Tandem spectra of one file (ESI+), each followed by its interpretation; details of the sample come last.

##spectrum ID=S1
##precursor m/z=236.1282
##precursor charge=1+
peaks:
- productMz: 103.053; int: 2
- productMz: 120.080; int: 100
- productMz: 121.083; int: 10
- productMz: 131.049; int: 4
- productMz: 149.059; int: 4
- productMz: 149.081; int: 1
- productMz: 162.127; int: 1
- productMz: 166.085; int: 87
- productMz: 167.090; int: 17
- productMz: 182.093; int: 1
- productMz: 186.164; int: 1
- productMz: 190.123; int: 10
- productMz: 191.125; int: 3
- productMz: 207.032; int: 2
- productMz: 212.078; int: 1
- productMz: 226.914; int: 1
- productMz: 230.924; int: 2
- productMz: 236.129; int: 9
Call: Putatively Phe-C4:0 (C13H17NO3, [M+H]+): C(C)CC(=O)NC(Cc1ccccc1)C(=O)O. Retention time: 3.7 min.
Fragment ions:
- 103.053: C8H7+
- 120.080: C8H10N+ phenylalanine immonium
- 131.049: C9H7O+
- 149.059: C9H9O2+ (*C(Cc1ccccc1)C(=O)O)
- 166.085: C9H12NO2+ (*NC(Cc1ccccc1)C(=O)O)
- 190.123: C12H16NO+
- 236.129: C13H18NO3+ (precursor)

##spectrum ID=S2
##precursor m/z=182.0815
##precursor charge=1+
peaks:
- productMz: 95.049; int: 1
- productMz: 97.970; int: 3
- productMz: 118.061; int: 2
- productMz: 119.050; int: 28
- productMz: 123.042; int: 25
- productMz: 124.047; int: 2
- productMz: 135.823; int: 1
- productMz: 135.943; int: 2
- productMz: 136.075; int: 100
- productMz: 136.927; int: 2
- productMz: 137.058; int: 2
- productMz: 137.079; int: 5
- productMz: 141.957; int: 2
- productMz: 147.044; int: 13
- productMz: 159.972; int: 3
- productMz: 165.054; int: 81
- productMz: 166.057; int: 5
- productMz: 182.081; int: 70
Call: Level 2: Tyrosine | C9H11NO3 | [M+H]+ | NC(Cc1ccc(O)cc1)C(=O)O. Belongs to Carboxylic acids and derivatives. Retention time: 0.6 min.
Fragment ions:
- 119.050: C8H7O+
- 136.075: C8H10NO+
- 147.044: C9H7O2+
- 165.054: C9H9O3+
- 182.081: C9H12NO3+ (precursor)

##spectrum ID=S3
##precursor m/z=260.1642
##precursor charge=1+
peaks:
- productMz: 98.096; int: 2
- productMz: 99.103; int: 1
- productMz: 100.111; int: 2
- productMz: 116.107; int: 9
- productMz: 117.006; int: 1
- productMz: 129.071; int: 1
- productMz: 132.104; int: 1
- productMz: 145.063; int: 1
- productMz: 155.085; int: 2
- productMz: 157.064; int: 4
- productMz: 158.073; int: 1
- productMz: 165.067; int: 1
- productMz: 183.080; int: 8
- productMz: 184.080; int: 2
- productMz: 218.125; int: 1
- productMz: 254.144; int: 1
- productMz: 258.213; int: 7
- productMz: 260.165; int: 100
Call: C16H22NO2+; most likely C16H21NO2 as [M+H]+. No structure assigned. Class: Naphthalenes. Retention time: 3.7 min.
Structure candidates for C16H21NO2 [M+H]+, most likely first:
- 1-naphthalen-2-yloxy-3-(propan-2-ylamino)propan-2-ol, CC(C)NCC(O)COc1ccc2ccccc2c1 0.11
- not listed 0.89
Fragment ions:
- 98.096: C6H12N+
- 116.107: C6H14NO+
- 155.085: C12H11+
- 157.064: C11H9O+
- 183.080: C13H11O+
- 260.165: C16H22NO2+ (precursor)

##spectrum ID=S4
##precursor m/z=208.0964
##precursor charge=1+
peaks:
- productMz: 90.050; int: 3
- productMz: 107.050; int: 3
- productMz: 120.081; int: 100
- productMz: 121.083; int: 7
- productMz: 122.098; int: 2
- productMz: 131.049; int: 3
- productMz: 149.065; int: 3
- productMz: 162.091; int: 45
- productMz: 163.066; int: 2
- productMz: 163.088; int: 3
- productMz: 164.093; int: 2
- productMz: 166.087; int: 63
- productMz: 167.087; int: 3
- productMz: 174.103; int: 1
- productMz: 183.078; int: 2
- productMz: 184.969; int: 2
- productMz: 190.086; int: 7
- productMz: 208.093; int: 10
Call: [M+H]+ of N-acetylphenylalanine (C11H13NO3); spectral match. CC(=O)NC(Cc1ccccc1)C(=O)O. (Organic acids and derivatives > Carboxylic acids and derivatives). Retention time: 3.0 min.
Fragment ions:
- 120.081: C8H10N+ phenylalanine immonium
- 131.049: C9H7O+
- 162.091: C10H12NO+
- 166.087: C9H12NO2+
- 190.086: C11H12NO2+

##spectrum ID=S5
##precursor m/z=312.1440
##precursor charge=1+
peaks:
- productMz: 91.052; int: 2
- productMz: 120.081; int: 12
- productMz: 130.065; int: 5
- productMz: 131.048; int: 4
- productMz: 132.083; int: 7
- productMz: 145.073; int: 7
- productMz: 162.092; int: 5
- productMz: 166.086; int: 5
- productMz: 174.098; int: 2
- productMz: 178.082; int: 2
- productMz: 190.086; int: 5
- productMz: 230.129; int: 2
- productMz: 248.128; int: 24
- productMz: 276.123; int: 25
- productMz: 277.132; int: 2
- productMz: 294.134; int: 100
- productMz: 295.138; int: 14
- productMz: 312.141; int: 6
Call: C15H22NO6+; most likely C15H21NO6 as [M+H]+. No structure assigned. Retention time: 2.2 min.
Structure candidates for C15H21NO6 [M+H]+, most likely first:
- CC1OC(O)(CNC(Cc2ccccc2)C(=O)O)C(O)C1O (in silico) 0.13
- not listed 0.87
Fragment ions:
- 120.081: C8H10N+
- 130.065: C9H8N+
- 162.092: C10H12NO+
- 166.086: C9H12NO2+
- 190.086: C11H12NO2+
- 248.128: C14H18NO3+
- 276.123: C15H18NO4+
- 294.134: C15H20NO5+
- 312.141: C15H22NO6+ (precursor)

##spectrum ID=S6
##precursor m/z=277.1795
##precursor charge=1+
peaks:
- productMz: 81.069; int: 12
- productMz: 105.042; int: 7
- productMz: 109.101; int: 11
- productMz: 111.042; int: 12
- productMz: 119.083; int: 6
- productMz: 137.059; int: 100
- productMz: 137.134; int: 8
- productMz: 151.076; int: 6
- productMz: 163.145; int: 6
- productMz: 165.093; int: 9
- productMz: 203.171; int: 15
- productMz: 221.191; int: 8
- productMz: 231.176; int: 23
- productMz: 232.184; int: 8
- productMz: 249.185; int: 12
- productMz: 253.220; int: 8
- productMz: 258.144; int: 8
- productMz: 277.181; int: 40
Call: Composition C17H25O3+; not identified further. Retention time: 4.9 min.
Fragment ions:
- 81.069: C6H9+
- 109.101: C8H13+
- 137.059: C8H9O2+
- 249.185: C16H25O2+
- 277.181: C17H25O3+ (precursor)

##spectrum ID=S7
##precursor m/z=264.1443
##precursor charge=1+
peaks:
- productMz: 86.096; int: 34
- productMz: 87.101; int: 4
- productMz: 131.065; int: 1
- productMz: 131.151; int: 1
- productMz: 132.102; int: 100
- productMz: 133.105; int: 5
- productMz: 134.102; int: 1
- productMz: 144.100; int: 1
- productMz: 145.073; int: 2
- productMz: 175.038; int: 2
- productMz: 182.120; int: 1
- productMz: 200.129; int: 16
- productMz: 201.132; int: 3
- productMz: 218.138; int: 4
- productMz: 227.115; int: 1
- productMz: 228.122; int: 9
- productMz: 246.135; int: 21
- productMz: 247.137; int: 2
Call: C11H22NO6+; most likely C11H21NO6 as [M+H]+. No structure assigned. Class: Carboxylic acids and derivatives. Retention time: 0.6 min.
Structure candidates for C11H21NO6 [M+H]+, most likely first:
- CC(C)CC(NCC(=O)C(O)C(O)CO)C(=O)O 0.08
- CC(C)CC(NC1OC(CO)C(O)C1O)C(=O)O (in silico) 0.03
- CC(C)CC(NC(=O)CC(O)C(O)CO)C(=O)O (in silico) 0.03
- not listed 0.86
Fragment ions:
- 86.096: C5H12N+
- 132.102: C6H14NO2+
- 218.138: C10H20NO4+
- 228.122: C11H18NO4+

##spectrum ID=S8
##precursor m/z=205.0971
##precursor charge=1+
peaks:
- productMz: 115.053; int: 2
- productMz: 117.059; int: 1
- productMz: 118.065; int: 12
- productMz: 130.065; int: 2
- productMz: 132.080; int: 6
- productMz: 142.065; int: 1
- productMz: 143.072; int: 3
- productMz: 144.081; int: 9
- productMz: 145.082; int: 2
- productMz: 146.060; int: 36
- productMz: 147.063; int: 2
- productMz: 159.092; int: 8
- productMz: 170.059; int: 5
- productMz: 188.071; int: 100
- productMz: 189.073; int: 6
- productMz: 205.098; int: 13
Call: C11H12N2O2, seen as [M+H]+. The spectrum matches Tryptophan, NC(Cc1c[nH]c2ccccc12)C(=O)O (MSI level 2). The isomer O=C(O)CNCc1c[nH]c2ccccc12 fits about as well. Compound class: Organoheterocyclic compounds > Indoles and derivatives. Retention time: 2.2 min.
Fragment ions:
- 118.065: C8H8N+
- 130.065: C9H8N+
- 132.080: C9H10N+
- 142.065: C10H8N+
- 144.081: C10H10N+
- 146.060: C9H8NO+
- 159.092: C10H11N2+
- 170.059: C11H8NO+
- 188.071: C11H10NO2+
- 205.098: C11H13N2O2+ (precursor)

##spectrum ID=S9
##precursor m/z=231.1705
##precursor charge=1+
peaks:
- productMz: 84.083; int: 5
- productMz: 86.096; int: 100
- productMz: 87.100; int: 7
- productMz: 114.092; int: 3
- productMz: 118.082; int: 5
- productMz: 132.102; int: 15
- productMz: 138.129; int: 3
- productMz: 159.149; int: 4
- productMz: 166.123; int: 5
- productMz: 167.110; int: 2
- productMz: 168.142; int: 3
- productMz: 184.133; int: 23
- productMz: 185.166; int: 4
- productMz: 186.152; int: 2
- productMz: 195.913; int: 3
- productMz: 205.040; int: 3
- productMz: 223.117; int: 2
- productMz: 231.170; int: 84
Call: C11H23N2O3+; most likely C11H22N2O3 as [M+H]+. No structure assigned. Class: Carboxylic acids and derivatives. Retention time: 2.2 min.
Structure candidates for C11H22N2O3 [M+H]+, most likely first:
- CCCCNCC(=O)NC(C(=O)O)C(C)C 0.30
- Leucylvaline, CC(C)CC(N)C(=O)NC(C(=O)O)C(C)C 0.12
- H-Ile-Val-OH, CCC(C)C(N)C(=O)NC(C(=O)O)C(C)C 0.07
- Valylleucine, CC(C)CC(NC(=O)C(N)C(C)C)C(=O)O 0.04
- not listed 0.47
Fragment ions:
- 86.096: C5H12N+
- 132.102: C6H14NO2+
- 159.149: C8H19N2O+
- 166.123: C10H16NO+
- 184.133: C10H18NO2+
- 231.170: C11H23N2O3+ (precursor)

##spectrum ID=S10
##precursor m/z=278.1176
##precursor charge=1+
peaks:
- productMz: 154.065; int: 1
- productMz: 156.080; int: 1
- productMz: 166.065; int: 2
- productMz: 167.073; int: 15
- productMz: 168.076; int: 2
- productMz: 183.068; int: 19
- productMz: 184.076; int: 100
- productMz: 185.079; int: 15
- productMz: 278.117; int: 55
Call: Level 4: C18H16NO2+. Retention time: 2.8 min.
Fragment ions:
- 167.073: C12H9N+•
- 183.068: C12H9NO+•
- 184.076: C12H10NO+
- 278.117: C18H16NO2+ (precursor)

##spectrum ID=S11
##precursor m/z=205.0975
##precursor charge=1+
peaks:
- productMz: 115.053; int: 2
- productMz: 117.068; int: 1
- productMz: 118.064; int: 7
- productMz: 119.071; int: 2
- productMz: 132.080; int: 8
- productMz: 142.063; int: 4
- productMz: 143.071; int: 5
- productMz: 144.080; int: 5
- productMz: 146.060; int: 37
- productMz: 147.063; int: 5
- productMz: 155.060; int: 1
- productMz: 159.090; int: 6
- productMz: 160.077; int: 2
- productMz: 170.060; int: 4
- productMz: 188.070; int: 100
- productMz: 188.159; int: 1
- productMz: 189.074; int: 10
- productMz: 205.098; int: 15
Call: Neutral formula C11H12N2O2 ([M+H]+); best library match Tryptophan, SMILES NC(Cc1c[nH]c2ccccc12)C(=O)O. Alternative with the same formula: O=C(O)CNCc1c[nH]c2ccccc12. Compound class: Organoheterocyclic compounds > Indoles and derivatives. Retention time: 2.2 min.
Fragment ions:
- 118.064: C8H8N+
- 132.080: C9H10N+
- 144.080: C10H10N+
- 146.060: C9H8NO+
- 170.060: C11H8NO+
- 188.070: C11H10NO2+
- 205.098: C11H13N2O2+ (precursor)

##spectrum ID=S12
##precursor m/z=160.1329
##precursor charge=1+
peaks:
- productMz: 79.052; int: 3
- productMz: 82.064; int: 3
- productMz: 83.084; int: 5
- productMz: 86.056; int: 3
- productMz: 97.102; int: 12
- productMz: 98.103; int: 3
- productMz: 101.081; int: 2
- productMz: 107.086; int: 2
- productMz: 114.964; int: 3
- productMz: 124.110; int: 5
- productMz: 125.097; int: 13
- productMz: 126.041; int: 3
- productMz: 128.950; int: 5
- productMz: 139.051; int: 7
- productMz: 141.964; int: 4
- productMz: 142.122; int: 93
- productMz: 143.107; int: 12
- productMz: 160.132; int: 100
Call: [M+H]+, C8H17NO2, CC(C)CC(CN)CC(=O)O, Pregabalin [level 2]. (Carboxylic acids and derivatives). Retention time: 2.3 min.
Fragment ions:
- 97.102: C7H13+
- 142.122: C8H16NO+
- 143.107: C8H15O2+
- 160.132: C8H18NO2+ (precursor)

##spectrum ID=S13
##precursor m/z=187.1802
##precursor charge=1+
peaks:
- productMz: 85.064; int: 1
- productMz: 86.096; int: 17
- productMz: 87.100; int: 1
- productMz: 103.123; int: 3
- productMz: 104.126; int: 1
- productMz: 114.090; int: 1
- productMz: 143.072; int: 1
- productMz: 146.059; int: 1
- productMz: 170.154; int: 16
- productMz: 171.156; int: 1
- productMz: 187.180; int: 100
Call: Composition C10H23N2O+; not identified further. Retention time: 2.3 min.
Fragment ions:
- 85.064: C5H9O+
- 86.096: C5H12N+
- 103.123: C5H15N2+
- 114.090: C6H12NO+
- 170.154: C10H20NO+
- 187.180: C10H23N2O+ (precursor)

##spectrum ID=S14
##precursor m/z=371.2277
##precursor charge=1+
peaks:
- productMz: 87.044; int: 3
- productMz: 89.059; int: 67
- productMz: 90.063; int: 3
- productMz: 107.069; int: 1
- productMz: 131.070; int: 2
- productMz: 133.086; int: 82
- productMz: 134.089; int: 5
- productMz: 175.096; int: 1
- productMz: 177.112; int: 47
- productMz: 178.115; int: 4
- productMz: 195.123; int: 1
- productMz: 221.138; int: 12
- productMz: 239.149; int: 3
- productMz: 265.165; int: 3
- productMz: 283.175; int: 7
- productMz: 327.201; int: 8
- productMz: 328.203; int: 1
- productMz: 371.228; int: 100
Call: Composition C16H35O9+; not identified further. Class: Organooxygen compounds. Retention time: 2.7 min.
Fragment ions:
- 89.059: C4H9O2+
- 133.086: C6H13O3+
- 177.112: C8H17O4+
- 221.138: C10H21O5+
- 265.165: C12H25O6+
- 283.175: C12H27O7+
- 327.201: C14H31O8+
- 371.228: C16H35O9+ (precursor)

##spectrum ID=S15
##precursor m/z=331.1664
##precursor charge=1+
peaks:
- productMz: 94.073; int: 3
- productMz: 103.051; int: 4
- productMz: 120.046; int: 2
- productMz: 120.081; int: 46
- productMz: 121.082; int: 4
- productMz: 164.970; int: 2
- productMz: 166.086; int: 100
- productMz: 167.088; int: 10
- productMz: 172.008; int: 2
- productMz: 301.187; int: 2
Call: Composition C18H23N2O4+; not identified further. Class: Carboxylic acids and derivatives. Retention time: 1.3 min.
Fragment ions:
- 120.081: C8H10N+
- 166.086: C9H12NO2+

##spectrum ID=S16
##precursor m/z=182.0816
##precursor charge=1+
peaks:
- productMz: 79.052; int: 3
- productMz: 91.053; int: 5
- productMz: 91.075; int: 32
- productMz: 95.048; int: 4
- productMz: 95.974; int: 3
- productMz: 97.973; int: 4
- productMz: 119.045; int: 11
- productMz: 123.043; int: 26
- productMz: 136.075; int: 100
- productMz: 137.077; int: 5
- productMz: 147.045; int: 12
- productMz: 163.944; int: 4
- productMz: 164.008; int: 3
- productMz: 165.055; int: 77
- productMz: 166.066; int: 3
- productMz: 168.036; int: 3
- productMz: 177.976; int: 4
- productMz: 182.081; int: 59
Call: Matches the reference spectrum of Tyrosine. Formula C9H11NO3, ion [M+H]+, structure NC(Cc1ccc(O)cc1)C(=O)O. Compound class: Organic acids and derivatives / Carboxylic acids and derivatives. Retention time: 0.5 min.
Fragment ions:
- 95.048: C6H7O+
- 123.043: C7H7O2+
- 136.075: C8H10NO+
- 165.055: C9H9O3+
- 182.081: C9H12NO3+ (precursor)

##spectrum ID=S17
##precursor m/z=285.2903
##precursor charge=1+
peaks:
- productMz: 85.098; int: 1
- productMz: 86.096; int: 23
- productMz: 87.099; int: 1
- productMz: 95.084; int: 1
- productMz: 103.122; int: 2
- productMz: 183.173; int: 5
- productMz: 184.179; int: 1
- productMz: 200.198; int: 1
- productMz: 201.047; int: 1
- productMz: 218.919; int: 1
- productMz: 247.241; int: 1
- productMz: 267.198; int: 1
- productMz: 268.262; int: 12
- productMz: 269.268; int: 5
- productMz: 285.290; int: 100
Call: C17H37N2O+; most likely C17H36N2O as [M+H]+. No structure assigned. Class: Fatty Acyls. Retention time: 5.0 min.
Structure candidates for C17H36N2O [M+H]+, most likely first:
- N-(5-aminopentyl)dodecanamide, CCCCCCCCCCCC(=O)NCCCCCN (in silico) 0.09
- 7-amino-N-decylheptanamide, CCCCCCCCCCNC(=O)CCCCCCN 0.05
- N-(6-aminohexyl)undecanamide, CCCCCCCCCCC(=O)NCCCCCCN 0.03
- not listed 0.83
Fragment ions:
- 86.096: C5H12N+
- 103.122: C5H15N2+
- 183.173: C12H23O+
- 268.262: C17H34NO+
- 285.290: C17H37N2O+ (precursor)

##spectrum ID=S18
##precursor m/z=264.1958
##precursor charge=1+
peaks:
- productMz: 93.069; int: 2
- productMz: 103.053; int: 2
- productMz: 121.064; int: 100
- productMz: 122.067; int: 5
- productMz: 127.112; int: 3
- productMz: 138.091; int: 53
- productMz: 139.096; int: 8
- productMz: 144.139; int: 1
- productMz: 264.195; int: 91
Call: C16H25NO2, [M+H]+, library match (level 2). SMILES CCCCCCCC(=O)NCCc1ccc(O)cc1. Retention time: 4.9 min.
Fragment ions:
- 121.064: C8H9O+
- 127.112: C8H15O+
- 138.091: C8H12NO+
- 264.195: C16H26NO2+ (precursor)

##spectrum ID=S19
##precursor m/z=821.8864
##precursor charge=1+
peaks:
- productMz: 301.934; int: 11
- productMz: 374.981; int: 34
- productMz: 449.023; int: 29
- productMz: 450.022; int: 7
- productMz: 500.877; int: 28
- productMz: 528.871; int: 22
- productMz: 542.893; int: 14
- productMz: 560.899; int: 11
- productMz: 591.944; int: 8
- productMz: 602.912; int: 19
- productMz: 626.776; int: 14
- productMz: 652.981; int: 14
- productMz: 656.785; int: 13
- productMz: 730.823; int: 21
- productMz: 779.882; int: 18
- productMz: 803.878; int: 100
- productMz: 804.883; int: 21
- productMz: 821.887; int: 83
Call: C19H26I3N3O9, [M+H]+: Iohexol or an isomer (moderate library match). CC(=O)N(CC(O)CO)c1c(I)c(C(=O)NCC(O)CO)c(I)c(C(=O)NCC(O)CO)c1I. Class: Benzene and substituted derivatives. Retention time: 2.0 min.

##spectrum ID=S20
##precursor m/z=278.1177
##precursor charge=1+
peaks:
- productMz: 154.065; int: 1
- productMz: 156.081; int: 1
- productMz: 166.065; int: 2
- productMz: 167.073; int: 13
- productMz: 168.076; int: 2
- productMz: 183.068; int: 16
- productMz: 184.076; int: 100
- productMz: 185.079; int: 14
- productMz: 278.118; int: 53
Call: Precursor ion composition C18H16NO2+; no structure assigned. Retention time: 2.8 min.
Fragment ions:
- 167.073: C12H9N+•
- 183.068: C12H9NO+•
- 184.076: C12H10NO+
- 278.118: C18H16NO2+ (precursor)

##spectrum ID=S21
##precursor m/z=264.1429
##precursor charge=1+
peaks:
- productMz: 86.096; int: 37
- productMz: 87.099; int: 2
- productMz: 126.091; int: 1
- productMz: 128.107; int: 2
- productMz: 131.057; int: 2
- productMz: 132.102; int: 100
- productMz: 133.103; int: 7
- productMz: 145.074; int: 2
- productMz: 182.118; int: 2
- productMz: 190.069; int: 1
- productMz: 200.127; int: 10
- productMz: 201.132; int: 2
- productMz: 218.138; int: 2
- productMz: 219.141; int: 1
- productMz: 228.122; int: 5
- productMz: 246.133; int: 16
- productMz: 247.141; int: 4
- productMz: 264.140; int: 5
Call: C11H22NO6+; most likely C11H21NO6 as [M+H]+. No structure assigned. Class: Carboxylic acids and derivatives. Retention time: 0.6 min.
Structure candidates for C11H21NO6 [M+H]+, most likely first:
- CC(C)CC(NCC(=O)C(O)C(O)CO)C(=O)O 0.08
- CC(C)CC(NC1OC(CO)C(O)C1O)C(=O)O (in silico) 0.03
- CC(C)CC(NC(=O)CC(O)C(O)CO)C(=O)O (in silico) 0.03
- not listed 0.86
Fragment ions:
- 86.096: C5H12N+
- 132.102: C6H14NO2+
- 200.127: C10H18NO3+
- 228.122: C11H18NO4+
- 246.133: C11H20NO5+

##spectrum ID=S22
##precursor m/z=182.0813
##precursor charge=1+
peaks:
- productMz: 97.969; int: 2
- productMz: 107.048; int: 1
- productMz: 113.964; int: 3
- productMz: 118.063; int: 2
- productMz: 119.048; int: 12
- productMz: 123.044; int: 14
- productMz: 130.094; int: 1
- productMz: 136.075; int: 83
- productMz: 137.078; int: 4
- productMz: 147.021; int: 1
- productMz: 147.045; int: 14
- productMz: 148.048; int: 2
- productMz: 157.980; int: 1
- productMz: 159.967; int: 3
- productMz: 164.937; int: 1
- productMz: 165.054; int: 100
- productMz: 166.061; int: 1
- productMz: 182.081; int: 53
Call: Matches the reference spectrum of Tyrosine. Formula C9H11NO3, ion [M+H]+, structure NC(Cc1ccc(O)cc1)C(=O)O. Belongs to Organic acids and derivatives / Carboxylic acids and derivatives. Retention time: 0.6 min.
Fragment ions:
- 123.044: C7H7O2+
- 136.075: C8H10NO+
- 165.054: C9H9O3+
- 182.081: C9H12NO3+ (precursor)

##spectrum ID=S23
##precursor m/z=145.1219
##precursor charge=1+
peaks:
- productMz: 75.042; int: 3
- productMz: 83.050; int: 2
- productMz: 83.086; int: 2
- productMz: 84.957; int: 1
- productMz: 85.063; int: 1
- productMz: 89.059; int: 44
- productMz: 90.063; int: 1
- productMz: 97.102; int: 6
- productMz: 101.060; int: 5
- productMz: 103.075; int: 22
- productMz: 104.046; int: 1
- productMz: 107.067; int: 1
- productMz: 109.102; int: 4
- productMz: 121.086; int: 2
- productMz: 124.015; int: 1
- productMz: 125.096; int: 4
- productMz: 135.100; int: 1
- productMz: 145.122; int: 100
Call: C8H17O2+; most likely C8H16O2 as [M+H]+. No structure assigned. Class: Fatty Acyls. Retention time: 4.8 min.
Structure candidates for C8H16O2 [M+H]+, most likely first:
- octanoate, CCCCCCCC(=O)O 0.23
- 6-Methylheptanoic acid, CC(C)CCCCC(=O)O 0.05
- Methyl heptanoate, CCCCCCC(=O)OC 0.04
- not listed 0.68
Fragment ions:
- 97.102: C7H13+
- 101.060: C5H9O2+
- 103.075: C5H11O2+
- 109.102: C8H13+
- 145.122: C8H17O2+ (precursor)

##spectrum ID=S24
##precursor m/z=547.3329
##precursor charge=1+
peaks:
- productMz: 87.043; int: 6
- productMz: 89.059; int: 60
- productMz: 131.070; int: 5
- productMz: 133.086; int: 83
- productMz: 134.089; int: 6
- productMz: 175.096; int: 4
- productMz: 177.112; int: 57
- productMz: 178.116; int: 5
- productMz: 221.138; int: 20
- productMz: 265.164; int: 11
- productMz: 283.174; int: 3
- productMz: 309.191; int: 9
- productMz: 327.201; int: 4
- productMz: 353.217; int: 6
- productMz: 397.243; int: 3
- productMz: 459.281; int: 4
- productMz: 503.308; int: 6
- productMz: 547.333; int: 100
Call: Composition C24H51O13+; not identified further. Class: Organooxygen compounds. Retention time: 3.1 min.
Fragment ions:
- 87.043: C4H7O2+
- 89.059: C4H9O2+
- 131.070: C6H11O3+
- 133.086: C6H13O3+
- 175.096: C8H15O4+
- 177.112: C8H17O4+
- 221.138: C10H21O5+
- 265.164: C12H25O6+
- 309.191: C14H29O7+
- 327.201: C14H31O8+
- 353.217: C16H33O8+
- 547.333: C24H51O13+ (precursor)

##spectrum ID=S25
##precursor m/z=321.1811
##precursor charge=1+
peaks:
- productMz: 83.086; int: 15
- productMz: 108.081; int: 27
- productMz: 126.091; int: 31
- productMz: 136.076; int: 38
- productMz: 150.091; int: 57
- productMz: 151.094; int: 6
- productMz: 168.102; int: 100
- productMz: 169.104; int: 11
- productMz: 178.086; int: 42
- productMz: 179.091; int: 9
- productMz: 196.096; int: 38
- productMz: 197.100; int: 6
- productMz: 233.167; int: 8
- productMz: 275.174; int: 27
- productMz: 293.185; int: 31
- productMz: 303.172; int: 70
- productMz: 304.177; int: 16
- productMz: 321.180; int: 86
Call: C17H25N2O4+; most likely C17H24N2O4 as [M+H]+. No structure assigned. Retention time: 3.7 min.
Fragment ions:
- 83.086: C6H11+
- 108.081: C7H10N+
- 126.091: C7H12NO+
- 136.076: C8H10NO+
- 150.091: C9H12NO+
- 168.102: C9H14NO2+
- 178.086: C10H12NO2+
- 196.096: C10H14NO3+
- 275.174: C16H23N2O2+
- 293.185: C16H25N2O3+
- 321.180: C17H25N2O4+ (precursor)

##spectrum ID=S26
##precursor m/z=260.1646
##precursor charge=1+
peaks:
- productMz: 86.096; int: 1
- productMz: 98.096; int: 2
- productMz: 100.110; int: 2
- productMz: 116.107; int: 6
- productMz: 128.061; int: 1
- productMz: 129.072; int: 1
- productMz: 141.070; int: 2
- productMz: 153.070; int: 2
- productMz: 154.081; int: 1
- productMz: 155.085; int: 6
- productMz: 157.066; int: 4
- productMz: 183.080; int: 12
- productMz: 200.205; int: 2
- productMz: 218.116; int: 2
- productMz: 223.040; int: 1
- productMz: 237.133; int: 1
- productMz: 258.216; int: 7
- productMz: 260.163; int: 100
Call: C16H22NO2+; most likely C16H21NO2 as [M+H]+. No structure assigned. Class: Naphthalenes. Retention time: 3.7 min.
Fragment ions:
- 86.096: C5H12N+
- 98.096: C6H12N+
- 116.107: C6H14NO+
- 128.061: C10H8+•
- 141.070: C11H9+
- 155.085: C12H11+
- 183.080: C13H11O+
- 260.163: C16H22NO2+ (precursor)

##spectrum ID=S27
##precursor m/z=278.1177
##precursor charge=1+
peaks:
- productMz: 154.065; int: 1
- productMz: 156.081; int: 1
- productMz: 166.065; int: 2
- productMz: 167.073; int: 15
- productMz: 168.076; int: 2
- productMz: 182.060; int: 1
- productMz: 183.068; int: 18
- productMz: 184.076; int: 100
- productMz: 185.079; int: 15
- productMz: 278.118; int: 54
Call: Precursor ion composition C18H16NO2+; no structure assigned. Retention time: 2.8 min.
Fragment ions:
- 167.073: C12H9N+•
- 183.068: C12H9NO+•
- 184.076: C12H10NO+
- 278.118: C18H16NO2+ (precursor)

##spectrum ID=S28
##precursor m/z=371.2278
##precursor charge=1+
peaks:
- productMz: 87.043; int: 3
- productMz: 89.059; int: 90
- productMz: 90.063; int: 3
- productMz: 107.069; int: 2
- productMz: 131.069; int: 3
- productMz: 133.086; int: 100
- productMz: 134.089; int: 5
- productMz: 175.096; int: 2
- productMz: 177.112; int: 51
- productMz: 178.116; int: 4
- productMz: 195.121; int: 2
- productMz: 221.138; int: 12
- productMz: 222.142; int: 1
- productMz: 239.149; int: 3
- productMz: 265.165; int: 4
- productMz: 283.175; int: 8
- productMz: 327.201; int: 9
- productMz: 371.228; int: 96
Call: Composition C16H35O9+; not identified further. Class: Organooxygen compounds. Retention time: 2.7 min.
Fragment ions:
- 89.059: C4H9O2+
- 133.086: C6H13O3+
- 177.112: C8H17O4+
- 221.138: C10H21O5+
- 283.175: C12H27O7+
- 327.201: C14H31O8+
- 371.228: C16H35O9+ (precursor)

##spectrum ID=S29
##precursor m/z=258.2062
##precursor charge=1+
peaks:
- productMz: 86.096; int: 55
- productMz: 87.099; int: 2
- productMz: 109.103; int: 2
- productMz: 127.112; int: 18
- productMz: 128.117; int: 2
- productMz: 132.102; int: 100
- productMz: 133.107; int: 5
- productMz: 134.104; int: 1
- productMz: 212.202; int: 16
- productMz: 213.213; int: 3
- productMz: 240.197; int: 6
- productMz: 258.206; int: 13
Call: C14H28NO3+; most likely C14H27NO3 as [M+H]+. No structure assigned. Class: Carboxylic acids and derivatives. Retention time: 5.1 min.
Structure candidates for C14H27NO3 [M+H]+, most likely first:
- Leu-C8:0, CCCCCCCC(=O)NC(CC(C)C)C(=O)O 0.14
- 3-methyl-2-(octanoylamino)pentanoic acid, CCCCCCCC(=O)NC(C(=O)O)C(C)CC (in silico) 0.06
- not listed 0.80
Fragment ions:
- 86.096: C5H12N+
- 127.112: C8H15O+
- 132.102: C6H14NO2+
- 258.206: C14H28NO3+ (precursor)

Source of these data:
Organism or sample type: Homo sapiens
MS platform: maXis
Preparation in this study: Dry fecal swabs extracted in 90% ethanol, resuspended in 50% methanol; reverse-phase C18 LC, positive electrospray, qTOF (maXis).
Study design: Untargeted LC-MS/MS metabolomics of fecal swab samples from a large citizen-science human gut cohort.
Material: feces
Extract: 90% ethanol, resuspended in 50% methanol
Clinical group: unhealthy (not otherwise specified)
Dataset: AmericanGut3K dataset
